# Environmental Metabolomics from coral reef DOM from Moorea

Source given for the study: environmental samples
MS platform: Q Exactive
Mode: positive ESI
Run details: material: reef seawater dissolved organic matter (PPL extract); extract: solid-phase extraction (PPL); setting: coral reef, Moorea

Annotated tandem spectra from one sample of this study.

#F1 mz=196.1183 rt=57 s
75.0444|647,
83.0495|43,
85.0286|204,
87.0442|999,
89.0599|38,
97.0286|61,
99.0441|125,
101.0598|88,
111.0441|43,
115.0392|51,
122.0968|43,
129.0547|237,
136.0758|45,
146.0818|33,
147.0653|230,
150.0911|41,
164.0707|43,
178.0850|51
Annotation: Likely formula C7H14O5 ([M+NH4]+, ion C7H18NO5+).
Possible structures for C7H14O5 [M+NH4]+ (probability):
- 2-(dimethoxymethyl)oxolane-3,4-diol, COC(OC)C1OCC(O)C1O, p=4%
- 5-(hydroxymethyl)-2,4-dimethoxyoxolan-3-ol, COC1OC(CO)C(OC)C1O, p=3%
- 2-(hydroxymethyl)-4,5-dimethoxyoxolan-3-ol, COC1OC(CO)C(O)C1OC, p=3%
- something else, p=90%
Assigned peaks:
- m/z 147.0653 C6H11O4+ (CH7NO lost)
- m/z 129.0547 C6H9O3+ (CH9NO2 lost)
- m/z 115.0392 C5H7O3+ (C2H11NO2 lost)
- m/z 111.0441 C6H7O2+ (CH11NO3 lost)
- m/z 101.0598 C5H9O2+ (C2H9NO3 lost)
- m/z 99.0441 C5H7O2+ (C2H11NO3 lost)
- m/z 97.0286 C5H5O2+ (C2H13NO3 lost)
- m/z 87.0442 C4H7O2+
- m/z 85.0286 C4H5O2+
- m/z 83.0495 C5H7O+
- m/z 75.0444 C3H7O2+

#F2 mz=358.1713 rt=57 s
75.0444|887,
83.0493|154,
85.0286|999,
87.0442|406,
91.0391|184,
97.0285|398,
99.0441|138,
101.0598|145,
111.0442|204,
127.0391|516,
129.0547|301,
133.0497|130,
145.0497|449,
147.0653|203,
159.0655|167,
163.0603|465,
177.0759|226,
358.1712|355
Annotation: Likely formula C13H24O10 ([M+NH4]+, ion C13H28NO10+). Class: Organooxygen compounds.
Assigned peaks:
- m/z 358.1712 C13H28NO10+ (precursor)
- m/z 177.0759 C7H13O5+
- m/z 163.0603 C6H11O5+
- m/z 159.0655 C7H11O4+
- m/z 147.0653 C6H11O4+
- m/z 145.0497 C6H9O4+
- m/z 133.0497 C5H9O4+
- m/z 129.0547 C6H9O3+
- m/z 127.0391 C6H7O3+
- m/z 111.0442 C6H7O2+
- m/z 101.0598 C5H9O2+
- m/z 99.0441 C5H7O2+
- m/z 97.0285 C5H5O2+
- m/z 91.0391 C3H7O3+
- m/z 87.0442 C4H7O2+
- m/z 85.0286 C4H5O2+
- m/z 83.0493 C5H7O+
- m/z 75.0444 C3H7O2+

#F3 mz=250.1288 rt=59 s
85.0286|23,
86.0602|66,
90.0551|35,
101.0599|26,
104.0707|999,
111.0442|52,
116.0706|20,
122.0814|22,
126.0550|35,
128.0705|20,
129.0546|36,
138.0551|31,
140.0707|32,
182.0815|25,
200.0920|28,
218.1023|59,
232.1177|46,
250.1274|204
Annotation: Likely formula C10H19NO6 ([M+H]+, ion C10H20NO6+).
Assigned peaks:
- m/z 250.1274 C10H20NO6+ (precursor)
- m/z 232.1177 C10H18NO5+ (H2O lost)
- m/z 218.1023 C9H16NO5+ (CH4O lost)
- m/z 111.0442 C6H7O2+
- m/z 104.0707 C4H10NO2+
- m/z 86.0602 C4H8NO+

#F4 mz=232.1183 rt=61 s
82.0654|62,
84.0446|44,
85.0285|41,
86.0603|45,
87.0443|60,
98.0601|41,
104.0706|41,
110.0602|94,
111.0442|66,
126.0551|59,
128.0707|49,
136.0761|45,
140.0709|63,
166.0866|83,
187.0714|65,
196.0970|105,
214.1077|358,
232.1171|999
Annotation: The ion is C10H18NO5+.
Assigned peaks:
- m/z 232.1171 C10H18NO5+ (precursor)
- m/z 214.1077 C10H16NO4+ (H2O lost)
- m/z 196.0970 C10H14NO3+ (2 H2O lost)
- m/z 166.0866 C9H12NO2+ (CH6O3 lost)
- m/z 140.0709 C7H10NO2+ (C3H8O3 lost)
- m/z 136.0761 C8H10NO+ (C2H8O4 lost)
- m/z 128.0707 C6H10NO2+
- m/z 126.0551 C6H8NO2+
- m/z 111.0442 C6H7O2+
- m/z 110.0602 C6H8NO+
- m/z 104.0706 C4H10NO2+
- m/z 98.0601 C5H8NO+
- m/z 87.0443 C4H7O2+
- m/z 86.0603 C4H8NO+
- m/z 85.0285 C4H5O2+
- m/z 84.0446 C4H6NO+
- m/z 82.0654 C5H8N+

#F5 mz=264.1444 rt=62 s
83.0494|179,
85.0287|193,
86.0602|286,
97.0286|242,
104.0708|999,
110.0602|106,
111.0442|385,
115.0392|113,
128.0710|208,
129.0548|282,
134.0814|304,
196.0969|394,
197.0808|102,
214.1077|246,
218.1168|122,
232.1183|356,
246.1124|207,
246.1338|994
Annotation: The ion is C11H22NO6+.
Assigned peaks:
- m/z 246.1338 C11H20NO5+ (H2O lost)
- m/z 232.1183 C10H18NO5+ (CH4O lost)
- m/z 214.1077 C10H16NO4+ (CH6O2 lost)
- m/z 197.0808 C10H13O4+ (CH9NO2 lost)
- m/z 196.0969 C10H14NO3+ (CH8O3 lost)
- m/z 134.0814 C5H12NO3+
- m/z 129.0548 C6H9O3+
- m/z 128.0710 C6H10NO2+
- m/z 115.0392 C5H7O3+
- m/z 111.0442 C6H7O2+
- m/z 110.0602 C6H8NO+
- m/z 104.0708 C4H10NO2+
- m/z 97.0286 C5H5O2+
- m/z 86.0602 C4H8NO+
- m/z 85.0287 C4H5O2+
- m/z 83.0494 C5H7O+

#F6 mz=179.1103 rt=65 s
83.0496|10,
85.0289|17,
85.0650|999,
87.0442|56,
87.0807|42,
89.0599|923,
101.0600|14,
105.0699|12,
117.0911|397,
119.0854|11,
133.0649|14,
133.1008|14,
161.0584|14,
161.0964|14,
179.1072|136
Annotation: Ion C8H19O2S+; neutral C8H18O2S, RDBE 0; structure open.
Assigned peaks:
- m/z 117.0911 C6H13O2+ (C2H6S lost)
- m/z 87.0807 C5H11O+ (C3H8OS lost)
- m/z 87.0442 C4H7O2+ (C4H12S lost)
- m/z 85.0650 C5H9O+ (C3H10OS lost)

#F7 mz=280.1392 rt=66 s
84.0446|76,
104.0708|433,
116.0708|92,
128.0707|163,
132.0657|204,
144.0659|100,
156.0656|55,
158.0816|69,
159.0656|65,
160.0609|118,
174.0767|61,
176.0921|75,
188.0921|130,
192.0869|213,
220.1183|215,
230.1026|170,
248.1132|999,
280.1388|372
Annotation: The ion is C11H22NO7+.
Assigned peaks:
- m/z 280.1388 C11H22NO7+ (precursor)
- m/z 248.1132 C10H18NO6+ (CH4O lost)
- m/z 230.1026 C10H16NO5+ (CH6O2 lost)
- m/z 220.1183 C9H18NO5+ (C2H4O2 lost)
- m/z 192.0869 C7H14NO5+ (C4H8O2 lost)
- m/z 188.0921 C8H14NO4+ (C3H8O3 lost)
- m/z 176.0921 C7H14NO4+
- m/z 174.0767 C7H12NO4+
- m/z 160.0609 C6H10NO4+
- m/z 159.0656 C7H11O4+
- m/z 158.0816 C7H12NO3+
- m/z 144.0659 C6H10NO3+
- m/z 132.0657 C5H10NO3+
- m/z 128.0707 C6H10NO2+
- m/z 116.0708 C5H10NO2+
- m/z 104.0708 C4H10NO2+
- m/z 84.0446 C4H6NO+

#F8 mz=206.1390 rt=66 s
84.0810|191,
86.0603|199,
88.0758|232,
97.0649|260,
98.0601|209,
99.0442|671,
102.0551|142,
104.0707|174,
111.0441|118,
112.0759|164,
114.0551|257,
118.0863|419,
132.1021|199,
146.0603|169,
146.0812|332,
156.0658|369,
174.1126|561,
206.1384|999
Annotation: The ion is C9H20NO4+.
Assigned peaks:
- m/z 206.1384 C9H20NO4+ (precursor)
- m/z 174.1126 C8H16NO3+ (CH4O lost)
- m/z 146.0812 C6H12NO3+ (C3H8O lost)
- m/z 132.1021 C6H14NO2+ (C3H6O2 lost)
- m/z 118.0863 C5H12NO2+ (C4H8O2 lost)
- m/z 112.0759 C6H10NO+ (C3H10O3 lost)
- m/z 111.0441 C6H7O2+ (C3H13NO2 lost)
- m/z 104.0707 C4H10NO2+
- m/z 102.0551 C4H8NO2+
- m/z 99.0442 C5H7O2+
- m/z 98.0601 C5H8NO+
- m/z 97.0649 C6H9O+
- m/z 88.0758 C4H10NO+
- m/z 86.0603 C4H8NO+
- m/z 84.0810 C5H10N+

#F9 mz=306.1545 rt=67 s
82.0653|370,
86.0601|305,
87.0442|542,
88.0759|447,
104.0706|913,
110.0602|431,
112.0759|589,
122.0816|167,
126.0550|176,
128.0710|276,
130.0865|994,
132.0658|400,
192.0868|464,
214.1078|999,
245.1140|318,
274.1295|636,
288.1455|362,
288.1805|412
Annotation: Ion formula probably C13H24NO7+.
Assigned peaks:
- m/z 288.1455 C13H22NO6+ (H2O lost)
- m/z 274.1295 C12H20NO6+ (CH4O lost)
- m/z 214.1078 C10H16NO4+ (C3H8O3 lost)
- m/z 192.0868 C7H14NO5+
- m/z 132.0658 C5H10NO3+
- m/z 130.0865 C6H12NO2+
- m/z 128.0710 C6H10NO2+
- m/z 126.0550 C6H8NO2+
- m/z 122.0816 C4H12NO3+
- m/z 112.0759 C6H10NO+
- m/z 110.0602 C6H8NO+
- m/z 104.0706 C4H10NO2+
- m/z 88.0759 C4H10NO+
- m/z 87.0442 C4H7O2+
- m/z 86.0601 C4H8NO+
- m/z 82.0653 C5H8N+

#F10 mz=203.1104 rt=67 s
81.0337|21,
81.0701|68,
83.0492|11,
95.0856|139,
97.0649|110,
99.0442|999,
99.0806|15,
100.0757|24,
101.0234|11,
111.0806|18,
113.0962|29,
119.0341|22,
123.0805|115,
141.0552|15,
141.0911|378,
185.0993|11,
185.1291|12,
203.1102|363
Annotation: Ion formula probably C10H19O2S+.
Assigned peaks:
- m/z 203.1102 C10H19O2S+ (precursor)
- m/z 141.0911 C8H13O2+ (C2H6S lost)
- m/z 123.0805 C8H11O+ (C2H8OS lost)
- m/z 99.0442 C5H7O2+
- m/z 97.0649 C6H9O+
- m/z 95.0856 C7H11+
- m/z 81.0701 C6H9+

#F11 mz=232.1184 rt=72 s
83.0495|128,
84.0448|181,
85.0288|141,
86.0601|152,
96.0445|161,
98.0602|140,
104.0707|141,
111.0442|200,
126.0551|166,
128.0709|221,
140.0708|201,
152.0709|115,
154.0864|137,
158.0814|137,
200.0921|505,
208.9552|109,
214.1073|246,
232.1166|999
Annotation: Unassigned.

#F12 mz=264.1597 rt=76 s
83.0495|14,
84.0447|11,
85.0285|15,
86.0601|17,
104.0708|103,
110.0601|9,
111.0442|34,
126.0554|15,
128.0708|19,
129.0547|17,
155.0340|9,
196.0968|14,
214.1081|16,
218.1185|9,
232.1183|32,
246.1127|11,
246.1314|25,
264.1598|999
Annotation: The ion is C15H22NO3+.
Assigned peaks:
- m/z 264.1598 C15H22NO3+ (precursor)
- m/z 218.1185 C13H16NO2+ (C2H6O lost)
- m/z 196.0968 C10H14NO3+ (C5H8 lost)
- m/z 129.0547 C6H9O3+
- m/z 128.0708 C6H10NO2+
- m/z 126.0554 C6H8NO2+
- m/z 111.0442 C6H7O2+
- m/z 110.0601 C6H8NO+
- m/z 104.0708 C4H10NO2+
- m/z 86.0601 C4H8NO+
- m/z 85.0285 C4H5O2+
- m/z 84.0447 C4H6NO+
- m/z 83.0495 C5H7O+

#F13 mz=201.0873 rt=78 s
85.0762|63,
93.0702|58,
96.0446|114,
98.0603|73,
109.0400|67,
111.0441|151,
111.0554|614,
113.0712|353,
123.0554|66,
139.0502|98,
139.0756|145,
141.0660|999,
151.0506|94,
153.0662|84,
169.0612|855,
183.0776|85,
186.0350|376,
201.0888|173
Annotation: Likely formula C8H12N2O4 ([M+H]+, ion C8H13N2O4+).
Assigned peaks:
- m/z 201.0888 C8H13N2O4+ (precursor)
- m/z 183.0776 C8H11N2O3+ (H2O lost)
- m/z 169.0612 C7H9N2O3+ (CH4O lost)
- m/z 153.0662 C7H9N2O2+ (CH4O2 lost)
- m/z 151.0506 C7H7N2O2+ (CH6O2 lost)
- m/z 141.0660 C6H9N2O2+ (C2H4O2 lost)
- m/z 139.0502 C6H7N2O2+ (C2H6O2 lost)
- m/z 123.0554 C6H7N2O+ (C2H6O3 lost)
- m/z 113.0712 C5H9N2O+ (C3H4O3 lost)
- m/z 111.0554 C5H7N2O+ (C3H6O3 lost)
- m/z 111.0441 C6H7O2+ (C2H6N2O2 lost)
- m/z 109.0400 C5H5N2O+ (C3H8O3 lost)
- m/z 98.0603 C5H8NO+
- m/z 96.0446 C5H6NO+
- m/z 93.0702 C7H9+
- m/z 85.0762 C4H9N2+

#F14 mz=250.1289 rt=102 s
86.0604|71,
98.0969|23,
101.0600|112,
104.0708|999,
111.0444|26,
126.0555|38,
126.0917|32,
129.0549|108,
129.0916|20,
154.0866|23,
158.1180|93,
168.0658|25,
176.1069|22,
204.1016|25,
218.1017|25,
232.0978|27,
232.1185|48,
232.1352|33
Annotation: Likely formula C10H19NO6 ([M+H]+, ion C10H20NO6+).
Assigned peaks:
- m/z 232.1185 C10H18NO5+ (H2O lost)
- m/z 158.1180 C8H16NO2+ (C2H4O4 lost)
- m/z 129.0549 C6H9O3+
- m/z 104.0708 C4H10NO2+
- m/z 101.0600 C5H9O2+
- m/z 86.0604 C4H8NO+

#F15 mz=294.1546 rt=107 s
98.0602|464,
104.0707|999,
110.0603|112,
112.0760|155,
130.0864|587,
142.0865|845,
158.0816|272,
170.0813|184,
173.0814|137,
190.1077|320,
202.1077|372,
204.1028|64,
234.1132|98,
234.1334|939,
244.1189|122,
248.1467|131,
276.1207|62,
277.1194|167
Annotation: Likely formula C12H23NO7 ([M+H]+, ion C12H24NO7+).
Assigned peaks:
- m/z 244.1189 C11H18NO5+ (CH6O2 lost)
- m/z 234.1334 C10H20NO5+ (C2H4O2 lost)
- m/z 204.1028 C12H14NO2+ (H10O5 lost)
- m/z 202.1077 C9H16NO4+ (C3H8O3 lost)
- m/z 190.1077 C8H16NO4+
- m/z 173.0814 C8H13O4+
- m/z 158.0816 C7H12NO3+
- m/z 142.0865 C7H12NO2+
- m/z 130.0864 C6H12NO2+
- m/z 112.0760 C6H10NO+
- m/z 110.0603 C6H8NO+
- m/z 104.0707 C4H10NO2+
- m/z 98.0602 C5H8NO+

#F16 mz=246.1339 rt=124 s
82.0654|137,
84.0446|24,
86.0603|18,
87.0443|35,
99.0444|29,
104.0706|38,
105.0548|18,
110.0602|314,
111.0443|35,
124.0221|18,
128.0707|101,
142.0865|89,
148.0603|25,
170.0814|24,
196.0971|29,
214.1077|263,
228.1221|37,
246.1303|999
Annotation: Not annotated.

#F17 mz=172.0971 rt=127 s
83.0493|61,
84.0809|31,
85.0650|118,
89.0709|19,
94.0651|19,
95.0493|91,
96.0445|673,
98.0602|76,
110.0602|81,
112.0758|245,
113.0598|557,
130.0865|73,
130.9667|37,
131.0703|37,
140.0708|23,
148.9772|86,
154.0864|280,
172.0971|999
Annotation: The ion is C8H14NO3+.
Assigned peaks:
- m/z 172.0971 C8H14NO3+ (precursor)
- m/z 154.0864 C8H12NO2+ (H2O lost)
- m/z 131.0703 C6H11O3+ (C2H3N lost)
- m/z 130.0865 C6H12NO2+ (C2H2O lost)
- m/z 113.0598 C6H9O2+ (C2H5NO lost)
- m/z 112.0758 C6H10NO+ (C2H4O2 lost)
- m/z 110.0602 C6H8NO+ (C2H6O2 lost)
- m/z 98.0602 C5H8NO+ (C3H6O2 lost)
- m/z 96.0445 C5H6NO+ (C3H8O2 lost)
- m/z 95.0493 C6H7O+ (C2H7NO2 lost)
- m/z 85.0650 C5H9O+ (C3H5NO2 lost)
- m/z 84.0809 C5H10N+ (C3H4O3 lost)
- m/z 83.0493 C5H7O+ (C3H7NO2 lost)

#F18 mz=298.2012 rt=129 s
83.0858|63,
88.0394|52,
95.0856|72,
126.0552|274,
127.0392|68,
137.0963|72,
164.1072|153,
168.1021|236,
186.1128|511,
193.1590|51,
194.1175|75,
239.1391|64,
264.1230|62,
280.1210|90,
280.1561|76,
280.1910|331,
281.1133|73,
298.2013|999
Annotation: The ion is C16H28NO4+.
Assigned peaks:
- m/z 298.2013 C16H28NO4+ (precursor)
- m/z 280.1910 C16H26NO3+ (H2O lost)
- m/z 194.1175 C11H16NO2+
- m/z 193.1590 C13H21O+
- m/z 186.1128 C9H16NO3+
- m/z 168.1021 C9H14NO2+
- m/z 164.1072 C10H14NO+
- m/z 137.0963 C9H13O+
- m/z 127.0392 C6H7O3+
- m/z 126.0552 C6H8NO2+
- m/z 95.0856 C7H11+
- m/z 88.0394 C3H6NO2+
- m/z 83.0858 C6H11+

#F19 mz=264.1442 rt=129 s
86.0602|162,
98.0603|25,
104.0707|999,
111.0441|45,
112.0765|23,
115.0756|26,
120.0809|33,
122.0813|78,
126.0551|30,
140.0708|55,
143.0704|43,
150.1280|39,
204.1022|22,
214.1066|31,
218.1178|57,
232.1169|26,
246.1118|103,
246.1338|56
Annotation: Likely formula C11H21NO6 ([M+H]+, ion C11H22NO6+).
Assigned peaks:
- m/z 246.1338 C11H20NO5+ (H2O lost)
- m/z 143.0704 C7H11O3+
- m/z 140.0708 C7H10NO2+
- m/z 122.0813 C4H12NO3+
- m/z 111.0441 C6H7O2+
- m/z 104.0707 C4H10NO2+
- m/z 86.0602 C4H8NO+

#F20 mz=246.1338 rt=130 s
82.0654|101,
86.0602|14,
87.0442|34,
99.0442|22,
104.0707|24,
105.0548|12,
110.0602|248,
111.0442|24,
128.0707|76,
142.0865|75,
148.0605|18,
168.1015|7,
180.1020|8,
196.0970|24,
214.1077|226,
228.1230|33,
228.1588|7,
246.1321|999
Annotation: No annotation.

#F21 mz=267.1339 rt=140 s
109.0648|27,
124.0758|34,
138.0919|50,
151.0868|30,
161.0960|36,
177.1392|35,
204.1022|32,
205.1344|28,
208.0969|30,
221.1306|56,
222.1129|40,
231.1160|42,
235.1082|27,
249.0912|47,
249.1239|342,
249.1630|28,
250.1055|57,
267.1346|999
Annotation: The ion is C13H19N2O4+.
Assigned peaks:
- m/z 267.1346 C13H19N2O4+ (precursor)
- m/z 249.1239 C13H17N2O3+ (H2O lost)
- m/z 235.1082 C12H15N2O3+ (CH4O lost)
- m/z 222.1129 C12H16NO3+ (CH3NO lost)
- m/z 208.0969 C11H14NO3+ (C2H5NO lost)
- m/z 205.1344 C12H17N2O+ (CH2O3 lost)
- m/z 204.1022 C12H14NO2+ (CH5NO2 lost)
- m/z 177.1392 C11H17N2+ (C2H2O4 lost)
- m/z 161.0960 C11H13O+
- m/z 151.0868 C8H11N2O+
- m/z 138.0919 C8H12NO+
- m/z 124.0758 C7H10NO+
- m/z 109.0648 C7H9O+

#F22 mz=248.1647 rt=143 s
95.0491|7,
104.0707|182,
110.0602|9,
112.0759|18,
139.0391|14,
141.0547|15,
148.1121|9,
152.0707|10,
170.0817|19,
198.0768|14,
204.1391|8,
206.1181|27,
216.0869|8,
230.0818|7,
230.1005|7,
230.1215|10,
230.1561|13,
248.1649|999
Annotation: The ion is C15H22NO2+.
Assigned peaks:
- m/z 248.1649 C15H22NO2+ (precursor)
- m/z 206.1181 C12H16NO2+ (C3H6 lost)
- m/z 204.1391 C13H18NO+ (C2H4O lost)
- m/z 152.0707 C8H10NO2+ (C7H12 lost)
- m/z 148.1121 C10H14N+
- m/z 112.0759 C6H10NO+
- m/z 110.0602 C6H8NO+
- m/z 104.0707 C4H10NO2+

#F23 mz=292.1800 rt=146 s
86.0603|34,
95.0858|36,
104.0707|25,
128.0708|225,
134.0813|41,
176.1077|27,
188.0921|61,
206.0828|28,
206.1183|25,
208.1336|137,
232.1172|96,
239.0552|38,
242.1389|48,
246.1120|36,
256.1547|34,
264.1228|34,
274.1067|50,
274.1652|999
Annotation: No confident match or formula.

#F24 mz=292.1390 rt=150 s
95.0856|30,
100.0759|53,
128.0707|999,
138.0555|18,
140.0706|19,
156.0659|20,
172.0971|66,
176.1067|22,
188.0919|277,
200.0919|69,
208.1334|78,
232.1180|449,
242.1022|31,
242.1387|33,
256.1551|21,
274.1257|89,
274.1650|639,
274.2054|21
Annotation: The ion is C12H22NO7+.
Assigned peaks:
- m/z 232.1180 C10H18NO5+ (C2H4O2 lost)
- m/z 200.0919 C9H14NO4+ (C3H8O3 lost)
- m/z 188.0919 C8H14NO4+
- m/z 172.0971 C8H14NO3+
- m/z 128.0707 C6H10NO2+
- m/z 100.0759 C5H10NO+

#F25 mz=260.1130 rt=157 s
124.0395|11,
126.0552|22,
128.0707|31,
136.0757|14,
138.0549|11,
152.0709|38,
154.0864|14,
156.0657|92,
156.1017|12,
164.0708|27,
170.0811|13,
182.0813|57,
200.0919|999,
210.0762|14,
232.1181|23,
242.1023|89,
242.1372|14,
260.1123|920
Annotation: The ion is C11H18NO6+.
Assigned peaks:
- m/z 260.1123 C11H18NO6+ (precursor)
- m/z 242.1023 C11H16NO5+ (H2O lost)
- m/z 200.0919 C9H14NO4+ (C2H4O2 lost)
- m/z 182.0813 C9H12NO3+ (C2H6O3 lost)
- m/z 156.0657 C7H10NO3+

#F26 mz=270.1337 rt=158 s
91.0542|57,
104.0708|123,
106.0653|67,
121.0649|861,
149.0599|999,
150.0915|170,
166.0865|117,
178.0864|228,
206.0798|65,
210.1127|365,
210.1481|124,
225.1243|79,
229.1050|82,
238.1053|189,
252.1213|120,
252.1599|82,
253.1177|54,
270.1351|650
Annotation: Likely formula C13H19NO5 ([M+H]+, ion C13H20NO5+). Class: Carboxylic acids and derivatives.
Possible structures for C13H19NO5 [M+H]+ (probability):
- COC(=O)C(NCC(O)C(O)CO)c1ccccc1 (in silico), p=14%
- O=C(O)C(Cc1ccccc1)NCC(O)C(O)CO, p=4%
- something else, p=82%
Assigned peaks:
- m/z 270.1351 C13H20NO5+ (precursor)
- m/z 210.1127 C11H16NO3+ (C2H4O2 lost)
- m/z 178.0864 C10H12NO2+ (C3H8O3 lost)
- m/z 166.0865 C9H12NO2+
- m/z 150.0915 C9H12NO+
- m/z 149.0599 C9H9O2+
- m/z 121.0649 C8H9O+
- m/z 106.0653 C7H8N+
- m/z 104.0708 C4H10NO2+
- m/z 91.0542 C7H7+

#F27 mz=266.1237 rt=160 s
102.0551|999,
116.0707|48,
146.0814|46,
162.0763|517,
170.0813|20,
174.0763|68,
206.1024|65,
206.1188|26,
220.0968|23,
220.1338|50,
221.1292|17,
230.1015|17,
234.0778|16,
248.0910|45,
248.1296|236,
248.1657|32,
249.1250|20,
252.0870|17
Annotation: Likely formula C10H19NO7 ([M+H]+, ion C10H20NO7+).
Possible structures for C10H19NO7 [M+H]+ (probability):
- O=C(O)CCCC(NCC(O)C(O)CO)C(=O)O, p=16%
- CC(=O)OC(C)C(NCC(O)C(O)CO)C(=O)O, p=5%
- something else, p=79%
Assigned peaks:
- m/z 206.1024 C8H16NO5+ (C2H4O2 lost)
- m/z 174.0763 C7H12NO4+ (C3H8O3 lost)
- m/z 162.0763 C6H12NO4+
- m/z 146.0814 C6H12NO3+
- m/z 116.0707 C5H10NO2+
- m/z 102.0551 C4H8NO2+

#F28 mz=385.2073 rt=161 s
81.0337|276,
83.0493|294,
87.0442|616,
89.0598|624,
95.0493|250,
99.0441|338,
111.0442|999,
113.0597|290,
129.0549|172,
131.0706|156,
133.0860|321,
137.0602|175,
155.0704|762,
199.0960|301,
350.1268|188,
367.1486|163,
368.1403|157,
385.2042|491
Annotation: Likely formula C16H32O10 ([M+H]+, ion C16H33O10+).
Assigned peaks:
- m/z 385.2042 C16H33O10+ (precursor)
- m/z 199.0960 C10H15O4+
- m/z 155.0704 C8H11O3+
- m/z 137.0602 C8H9O2+
- m/z 133.0860 C6H13O3+
- m/z 131.0706 C6H11O3+
- m/z 129.0549 C6H9O3+
- m/z 113.0597 C6H9O2+
- m/z 111.0442 C6H7O2+
- m/z 99.0441 C5H7O2+
- m/z 95.0493 C6H7O+
- m/z 89.0598 C4H9O2+
- m/z 87.0442 C4H7O2+
- m/z 83.0493 C5H7O+
- m/z 81.0337 C5H5O+

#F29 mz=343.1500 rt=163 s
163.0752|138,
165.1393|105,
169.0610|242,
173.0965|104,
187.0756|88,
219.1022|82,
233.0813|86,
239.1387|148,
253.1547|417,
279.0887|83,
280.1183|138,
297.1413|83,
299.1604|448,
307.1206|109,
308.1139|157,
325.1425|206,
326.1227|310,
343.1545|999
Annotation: No annotation.
